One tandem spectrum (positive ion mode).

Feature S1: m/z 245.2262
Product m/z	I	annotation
217.1950	45.09	C16H25+ (C2H4 lost)
203.1794	41.06	C15H23+ (C3H6 lost)
189.1637	98.29	C14H21+ (C4H8 lost)
175.1481	100.00	C13H19+ (C5H10 lost)
163.1480	35.67	C12H19+ (C6H10 lost)
161.1325	91.26	C12H17+ (C6H12 lost)
149.1325	30.93	C11H17+ (C7H12 lost)
147.1169	56.25	C11H15+ (C7H14 lost)
133.1012	40.48	C10H13+
119.0856	20.94	C9H11+
Call: Composition C18H29+; not identified further. Elutes at 1431 s.

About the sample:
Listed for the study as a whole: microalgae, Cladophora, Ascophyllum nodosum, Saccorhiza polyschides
MS platform: LTQ Orbitrap
Preparation in this study: Cultures with HP-20 resin, cells and resin extracted with ethyl acetate, dissolved in methanol at 1 mg/mL; ACE C18 column, water/acetonitrile with 0.1% formic acid gradient, LTQ Orbitrap, positive ESI, data-dependent MS/MS.
Extract: ethyl acetate
Project: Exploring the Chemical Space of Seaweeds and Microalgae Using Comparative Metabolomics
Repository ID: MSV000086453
